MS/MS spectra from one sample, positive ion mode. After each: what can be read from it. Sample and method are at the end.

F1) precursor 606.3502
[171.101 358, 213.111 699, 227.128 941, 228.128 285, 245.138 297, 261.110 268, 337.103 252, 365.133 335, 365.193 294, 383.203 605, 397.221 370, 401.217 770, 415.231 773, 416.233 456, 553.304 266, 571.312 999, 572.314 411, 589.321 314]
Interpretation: Ion formula C29H52NO12+; adduct and structure open. Class: Glycerolipids. Retention 309 s.
Peaks: 171.101 = C9H15O3+ | 213.111 = C11H17O4+ | 227.128 = C12H19O4+ | 245.138 = C12H21O5+ | 261.110 = C15H17O4+ | 383.203 = C20H31O7+ | 397.221 = C21H33O7+ | 401.217 = C20H33O8+ | 415.231 = C21H35O8+ | 571.312 = C29H47O11+ (loss of H2O + NH3) | 589.321 = C29H49O12+ (loss of NH3)

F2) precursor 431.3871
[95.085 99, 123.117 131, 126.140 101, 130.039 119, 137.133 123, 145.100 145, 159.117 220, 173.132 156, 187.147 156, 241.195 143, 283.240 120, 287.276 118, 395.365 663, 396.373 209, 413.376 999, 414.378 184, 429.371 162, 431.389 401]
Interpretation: Ion formula C29H51O2+; adduct and structure open. Retention 482 s.
Peaks: 95.085 = C7H11+ | 123.117 = C9H15+ | 137.133 = C10H17+ | 145.100 = C11H13+ | 159.117 = C12H15+ | 173.132 = C13H17+ | 187.147 = C14H19+ | 395.365 = C29H47+ (loss of 2 H2O) | 396.373 = C29H48+• | 413.376 = C29H49O+ (loss of H2O) | 431.389 = C29H51O2+ (precursor)

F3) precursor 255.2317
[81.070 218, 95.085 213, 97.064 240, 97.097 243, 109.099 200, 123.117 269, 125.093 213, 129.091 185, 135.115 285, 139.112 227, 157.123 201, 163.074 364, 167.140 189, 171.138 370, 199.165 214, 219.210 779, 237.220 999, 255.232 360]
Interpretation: Ion formula C16H31O2+; adduct and structure open. Retention 437 s.
Peaks: 81.070 = C6H9+ | 95.085 = C7H11+ | 97.064 = C6H9O+ | 123.117 = C9H15+ | 129.091 = C7H13O2+ | 135.115 = C10H15+ | 139.112 = C9H15O+ | 171.138 = C10H19O2+ (loss of C6H12) | 219.210 = C16H27+ (loss of 2 H2O) | 237.220 = C16H29O+ (loss of H2O) | 255.232 = C16H31O2+ (precursor)

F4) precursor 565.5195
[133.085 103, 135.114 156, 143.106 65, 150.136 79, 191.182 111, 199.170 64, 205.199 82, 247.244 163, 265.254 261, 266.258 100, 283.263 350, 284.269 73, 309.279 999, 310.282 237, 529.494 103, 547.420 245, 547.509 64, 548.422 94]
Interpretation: Ion formula C36H69O4+; adduct and structure open. Class: Fatty Acyls. Retention 471 s.
Peaks: 143.106 = C8H15O2+ | 283.263 = C18H35O2+ | 309.279 = C20H37O2+ | 529.494 = C36H65O2+ (loss of 2 H2O) | 547.509 = C36H67O3+ (loss of H2O)

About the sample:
Species: Homo sapiens
Mass spectrometer: maXis
Preparation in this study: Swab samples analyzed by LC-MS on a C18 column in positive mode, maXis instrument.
Material: skin swab, foot
Method: C18 column, positive mode, maXis
Title: Surferbiome London
